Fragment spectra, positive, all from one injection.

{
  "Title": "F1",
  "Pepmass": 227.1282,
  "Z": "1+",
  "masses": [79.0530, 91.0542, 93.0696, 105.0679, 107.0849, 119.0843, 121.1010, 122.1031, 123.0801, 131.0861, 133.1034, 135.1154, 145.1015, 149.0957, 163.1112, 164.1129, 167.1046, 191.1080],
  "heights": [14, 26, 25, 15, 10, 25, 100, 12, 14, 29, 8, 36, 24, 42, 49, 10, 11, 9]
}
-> Ion C12H19O4+, likely [M+H]+ of C12H18O4; structure open. RT 3.2 min.
Candidates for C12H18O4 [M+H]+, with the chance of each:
- 12-hydroxyjasmonic acid, O=C(O)CC1CCC(=O)C1CC=CCCO 0.16
- 5-[4-(5-oxooxolan-2-yl)butyl]oxolan-2-one, O=C1CCC(CCCCC2CCC(=O)O2)O1 0.10
- 3-(2-oxo-1-oxaspiro[4.5]decan-4-yl)propanoic acid, O=C(O)CCC1CC(=O)OC12CCCCC2 0.03
- not listed 0.71
Annotated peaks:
- 167.1046 C10H15O2+ (C2H4O2 lost)
- 163.1112 C11H15O+ (CH2O2 + H2O lost)
- 149.0957 C10H13O+ (C2H6O3 lost)
- 145.1015 C11H13+ (CH6O4 lost)
- 135.1154 C10H15+ (C2H4O4 lost)
- 131.0861 C10H11+ (C2H8O4 lost)
- 123.0801 C8H11O+
- 121.1010 C9H13+
- 119.0843 C9H11+
- 107.0849 C8H11+
- 93.0696 C7H9+
- 91.0542 C7H7+
- 79.0530 C6H7+

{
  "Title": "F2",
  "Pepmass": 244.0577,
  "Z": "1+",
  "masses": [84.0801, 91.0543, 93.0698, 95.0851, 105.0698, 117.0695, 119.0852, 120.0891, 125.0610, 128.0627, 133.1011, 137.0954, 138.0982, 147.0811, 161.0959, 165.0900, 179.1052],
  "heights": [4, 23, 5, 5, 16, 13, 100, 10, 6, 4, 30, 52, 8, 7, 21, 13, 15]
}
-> Ion C11H11NNaO4+, likely [M+Na]+ of C11H11NO4; structure open. Another ion of the same compound would help confirm this. RT 3.2 min.
Annotated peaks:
- 147.0811 C10H11O+ (CNNaO3 lost)
- 119.0852 C9H11+
- 117.0695 C9H9+
- 105.0698 C8H9+
- 93.0698 C7H9+
- 91.0543 C7H7+

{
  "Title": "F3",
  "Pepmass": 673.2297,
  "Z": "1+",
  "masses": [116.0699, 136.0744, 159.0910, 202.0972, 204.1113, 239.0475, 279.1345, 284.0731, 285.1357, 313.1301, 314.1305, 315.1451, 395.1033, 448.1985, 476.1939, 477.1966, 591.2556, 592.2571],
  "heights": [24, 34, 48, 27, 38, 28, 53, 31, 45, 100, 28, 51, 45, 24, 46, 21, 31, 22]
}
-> Ion C30H37N6O10S+, likely [M+H]+ of C30H36N6O10S; structure open. Likely class: Polypeptides. RT 3.3 min.
Annotated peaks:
- 591.2556 C30H35N6O7+ (H2O3S lost)
- 204.1113 C11H14N3O+
- 202.0972 C11H12N3O+
- 159.0910 C10H11N2+
- 136.0744 C8H10NO+
- 116.0699 C5H10NO2+

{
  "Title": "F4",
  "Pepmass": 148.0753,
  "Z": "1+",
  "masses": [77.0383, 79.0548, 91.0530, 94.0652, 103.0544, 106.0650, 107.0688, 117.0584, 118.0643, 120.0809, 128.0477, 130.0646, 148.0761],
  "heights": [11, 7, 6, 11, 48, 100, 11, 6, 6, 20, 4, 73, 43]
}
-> The ion is C9H10NO+. Likely class: Quinolines and derivatives. RT 3.4 min.
Annotated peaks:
- 148.0761 precursor
- 130.0646 C9H8N+ (H2O lost)
- 120.0809 C8H10N+ (CO lost)
- 118.0643 C8H8N+ (CH2O lost)
- 106.0650 C7H8N+ (C2H2O lost)
- 103.0544 C8H7+ (CH3NO lost)
- 94.0652 C6H8N+ (C3H2O lost)
- 91.0530 C7H7+ (C2H3NO lost)
- 79.0548 C6H7+ (C3H3NO lost)
- 77.0383 C6H5+ (C3H5NO lost)

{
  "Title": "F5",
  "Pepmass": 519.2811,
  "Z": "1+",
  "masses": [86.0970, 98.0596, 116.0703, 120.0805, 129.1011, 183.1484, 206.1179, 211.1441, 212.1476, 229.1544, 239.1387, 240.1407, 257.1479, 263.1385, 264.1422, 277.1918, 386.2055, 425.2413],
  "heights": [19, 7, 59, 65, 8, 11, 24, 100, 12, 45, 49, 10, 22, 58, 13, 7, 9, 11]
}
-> Ion C26H39N4O7+, likely [M+H]+ of C26H38N4O7; structure open. Likely class: Carboxylic acids and derivatives. RT 3.5 min.
Annotated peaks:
- 386.2055 C21H28N3O4+
- 263.1385 C14H19N2O3+
- 257.1479 C12H21N2O4+
- 239.1387 C12H19N2O3+
- 229.1544 C11H21N2O3+
- 211.1441 C11H19N2O2+
- 206.1179 C12H16NO2+
- 183.1484 C10H19N2O+
- 129.1011 C6H13N2O+
- 120.0805 C8H10N+
- 116.0703 C5H10NO2+
- 98.0596 C5H8NO+
- 86.0970 C5H12N+

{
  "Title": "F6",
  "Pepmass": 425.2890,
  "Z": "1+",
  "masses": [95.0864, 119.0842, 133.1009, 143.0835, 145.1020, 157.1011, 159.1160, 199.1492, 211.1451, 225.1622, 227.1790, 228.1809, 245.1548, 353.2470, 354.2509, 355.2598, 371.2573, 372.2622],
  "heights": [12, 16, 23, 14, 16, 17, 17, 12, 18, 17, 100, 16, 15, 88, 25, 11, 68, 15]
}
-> Ion C24H41O6+, likely [M+H]+ of C24H40O6; structure open. Likely class: Steroids and steroid derivatives. RT 4.8 min.
Candidates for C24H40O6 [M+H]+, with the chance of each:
- CC(CCC(=O)O)C1CCC2C3C(O)C(O)C4CC(O)CCC4(C)C3CC(O)C12C 0.17
- CC(CCC(=O)O)C1(O)CCC2C3C(O)CC4CC(O)CCC4(C)C3CC(O)C21C 0.12
- CC(CCC(=O)O)C1C(O)CC2C3C(O)CC4CC(O)CCC4(C)C3CC(O)C21C 0.08
- 1beta-Hydroxycholic acid, CC(CCC(=O)O)C1CCC2C3C(O)CC4CC(O)CC(O)C4(C)C3CC(O)C12C 0.08
- not listed 0.55
Annotated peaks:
- 371.2573 C24H35O3+ (3 H2O lost)
- 353.2470 C24H33O2+ (H8O4 lost)
- 227.1790 C17H23+
- 225.1622 C17H21+
- 159.1160 C12H15+
- 157.1011 C12H13+
- 145.1020 C11H13+
- 143.0835 C11H11+
- 133.1009 C10H13+
- 119.0842 C9H11+
- 95.0864 C7H11+

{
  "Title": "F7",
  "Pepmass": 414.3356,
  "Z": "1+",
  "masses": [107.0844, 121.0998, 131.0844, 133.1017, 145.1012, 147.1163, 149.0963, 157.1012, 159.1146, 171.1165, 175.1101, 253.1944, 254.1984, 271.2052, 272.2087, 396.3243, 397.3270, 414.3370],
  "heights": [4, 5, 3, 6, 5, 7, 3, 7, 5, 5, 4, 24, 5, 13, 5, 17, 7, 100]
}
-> C27H43NO2, [M+H]+: Solasodine or an isomer (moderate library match). CC1CCC2(NC1)OC1CC3C4CC=C5CC(O)CCC5(C)C4CCC3(C)C1C2C. Compound class: Steroids and steroid derivatives. RT 5.2 min.
Annotated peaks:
- 414.3370 precursor
- 396.3243 C27H42NO+ (H2O lost)
- 271.2052 C19H27O+
- 253.1944 C19H25+
- 175.1101 C12H15O+
- 171.1165 C13H15+
- 157.1012 C12H13+
- 147.1163 C11H15+
- 145.1012 C11H13+
- 133.1017 C10H13+
- 131.0844 C10H11+
- 121.0998 C9H13+
- 107.0844 C8H11+

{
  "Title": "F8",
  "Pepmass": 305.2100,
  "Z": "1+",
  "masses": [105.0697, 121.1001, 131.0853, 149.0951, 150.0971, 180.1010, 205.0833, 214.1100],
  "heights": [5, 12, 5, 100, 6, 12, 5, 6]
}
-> Ion C19H29O3+, likely [M+H]+ of C19H28O3; structure open. RT 5.2 min.
Candidates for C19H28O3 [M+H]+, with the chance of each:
- Cc1cc(C)c2c(c1C)OC(C)(CCCC(C)C(=O)O)CC2 (in silico) 0.15
- not listed 0.85
Annotated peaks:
- 205.0833 C12H13O3+
- 149.0951 C10H13O+
- 131.0853 C10H11+
- 121.1001 C9H13+
- 105.0697 C8H9+

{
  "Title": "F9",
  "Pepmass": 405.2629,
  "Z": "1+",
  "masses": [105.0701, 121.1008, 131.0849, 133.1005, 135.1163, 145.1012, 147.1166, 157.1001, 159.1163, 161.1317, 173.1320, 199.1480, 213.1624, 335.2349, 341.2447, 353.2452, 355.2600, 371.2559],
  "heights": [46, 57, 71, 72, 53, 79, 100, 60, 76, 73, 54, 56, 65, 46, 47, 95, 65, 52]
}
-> The ion is C24H37O5+. Likely class: Steroids and steroid derivatives. RT 5.2 min.
Annotated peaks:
- 341.2447 C23H33O2+ (CH2O2 + H2O lost)
- 213.1624 C16H21+
- 199.1480 C15H19+
- 173.1320 C13H17+
- 161.1317 C12H17+
- 159.1163 C12H15+
- 157.1001 C12H13+
- 147.1166 C11H15+
- 145.1012 C11H13+
- 135.1163 C10H15+
- 133.1005 C10H13+
- 131.0849 C10H11+
- 121.1008 C9H13+
- 105.0701 C8H9+

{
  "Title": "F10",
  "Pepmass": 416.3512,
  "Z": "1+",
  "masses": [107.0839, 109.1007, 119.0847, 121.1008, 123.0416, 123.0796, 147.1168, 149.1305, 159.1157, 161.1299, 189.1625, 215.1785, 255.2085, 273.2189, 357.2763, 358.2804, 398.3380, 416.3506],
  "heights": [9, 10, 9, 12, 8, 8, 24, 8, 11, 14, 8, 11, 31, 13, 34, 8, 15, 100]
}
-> The ion is C27H46NO2+. Likely class: Steroids and steroid derivatives. RT 5.7 min.
Candidates, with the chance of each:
- Tomatidine, CC1CCC2(NC1)OC1CC3C4CCC5CC(O)CCC5(C)C4CCC3(C)C1C2C as [M+H]+ 0.20
- CC1=C(CCC(C)CN)OC2CC3C4CCC5CC(O)CCC5(C)C4CCC3(C)C12 as [M+H]+ 0.09
- CC(C)NC1CCC2(C)C(C1)CC(O)C1C2CCC2(C)C(C(C)CCC(=O)O)CCC12 as [M+H-H2O]+ 0.04
- not listed 0.67
Annotated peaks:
- 416.3506 precursor
- 398.3380 C27H44NO+ (H2O lost)
- 357.2763 C24H37O2+ (C3H9N lost)
- 273.2189 C19H29O+
- 255.2085 C19H27+
- 215.1785 C16H23+
- 189.1625 C14H21+
- 159.1157 C12H15+
- 149.1305 C11H17+
- 147.1168 C11H15+
- 123.0796 C8H11O+
- 121.1008 C9H13+
- 119.0847 C9H11+
- 109.1007 C8H13+
- 107.0839 C8H11+

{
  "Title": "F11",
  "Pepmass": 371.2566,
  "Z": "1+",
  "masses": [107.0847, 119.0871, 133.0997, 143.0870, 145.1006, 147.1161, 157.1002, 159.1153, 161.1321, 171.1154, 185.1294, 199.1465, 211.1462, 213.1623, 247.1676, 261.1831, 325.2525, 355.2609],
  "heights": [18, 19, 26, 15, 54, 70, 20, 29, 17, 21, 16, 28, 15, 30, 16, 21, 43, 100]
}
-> Level 3: related to the [M+H-2H2O]+ ion of 6a,12a-Dihydroxylithocholic acid, CC(CCC(=O)O)C1CCC2C3CC(O)C4CC(O)CCC4(C)C3CC(O)C12C, with -H2 (-2.0157 Da). Ion formula C24H35O3+. Treat the relationship as a lead only. RT 5.8 min.
Annotated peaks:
- 261.1831 C17H25O2+
- 247.1676 C16H23O2+
- 213.1623 C16H21+
- 211.1462 C16H19+
- 199.1465 C15H19+
- 171.1154 C13H15+
- 161.1321 C12H17+
- 159.1153 C12H15+
- 157.1002 C12H13+
- 147.1161 C11H15+
- 145.1006 C11H13+
- 133.0997 C10H13+
- 107.0847 C8H11+

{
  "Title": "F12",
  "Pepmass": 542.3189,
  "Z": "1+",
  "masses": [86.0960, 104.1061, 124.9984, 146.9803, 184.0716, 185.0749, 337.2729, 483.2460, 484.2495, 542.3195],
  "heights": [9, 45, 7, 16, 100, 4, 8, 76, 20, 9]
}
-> The ion is C26H50NNaO7P+. Likely class: Glycerophospholipids. RT 6.4 min.
Annotated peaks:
- 542.3195 precursor
- 483.2460 C23H41NaO7P+ (C3H9N lost)
- 146.9803 C2H5NaO4P+
- 104.1061 C5H14NO+
- 86.0960 C5H12N+

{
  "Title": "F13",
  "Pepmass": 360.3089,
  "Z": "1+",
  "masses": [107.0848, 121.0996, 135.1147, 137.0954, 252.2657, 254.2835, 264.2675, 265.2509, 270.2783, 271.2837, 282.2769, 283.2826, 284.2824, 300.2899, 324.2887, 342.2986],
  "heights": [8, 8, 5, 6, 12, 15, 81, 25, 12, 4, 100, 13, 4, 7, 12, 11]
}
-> The ion is C20H42NO4+. RT 6.7 min.
Annotated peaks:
- 342.2986 C20H40NO3+ (H2O lost)
- 324.2887 C20H38NO2+ (2 H2O lost)
- 300.2899 C18H38NO2+ (C2H4O2 lost)
- 282.2769 C18H36NO+ (C2H6O3 lost)
- 270.2783 C17H36NO+ (C3H6O3 lost)
- 265.2509 C18H33O+ (C2H9NO3 lost)
- 264.2675 C18H34N+ (C2H8O4 lost)
- 254.2835 C17H36N+
- 252.2657 C17H34N+
- 137.0954 C9H13O+
- 121.0996 C9H13+
- 107.0848 C8H11+

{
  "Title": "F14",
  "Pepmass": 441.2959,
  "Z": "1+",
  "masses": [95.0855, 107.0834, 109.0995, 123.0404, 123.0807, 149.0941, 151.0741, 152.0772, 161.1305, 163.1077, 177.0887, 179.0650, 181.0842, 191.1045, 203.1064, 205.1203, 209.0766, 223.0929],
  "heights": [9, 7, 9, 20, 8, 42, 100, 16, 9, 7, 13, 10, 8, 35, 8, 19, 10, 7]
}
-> The ion is C28H41O4+. Likely class: Prenol lipids. RT 7.7 min.
Candidates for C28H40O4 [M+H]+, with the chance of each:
- 13'-carboxy-gamma-tocotrienol, CC(=CCCC(C)=CCCC1(C)CCc2cc(O)c(C)c(C)c2O1)CCC=C(C)C(=O)O 0.32
- CC(=CCCC(C)=CCCC1(C)CCc2c(C)c(O)cc(C)c2O1)CCC=C(C)C(=O)O 0.05
- not listed 0.63
Annotated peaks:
- 205.1203 C13H17O2+
- 203.1064 C13H15O2+
- 191.1045 C12H15O2+
- 181.0842 C10H13O3+
- 177.0887 C11H13O2+
- 161.1305 C12H17+
- 151.0741 C9H11O2+
- 149.0941 C10H13O+
- 123.0807 C8H11O+
- 109.0995 C8H13+
- 95.0855 C7H11+

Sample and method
Organism: Mus musculus
MS platform: maXis
Preparation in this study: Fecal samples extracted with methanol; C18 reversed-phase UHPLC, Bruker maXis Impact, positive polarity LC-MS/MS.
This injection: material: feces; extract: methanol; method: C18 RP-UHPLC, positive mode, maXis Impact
Project: SEED Mouse Fecal
Keywords: mouse, fecal, SEED
MassIVE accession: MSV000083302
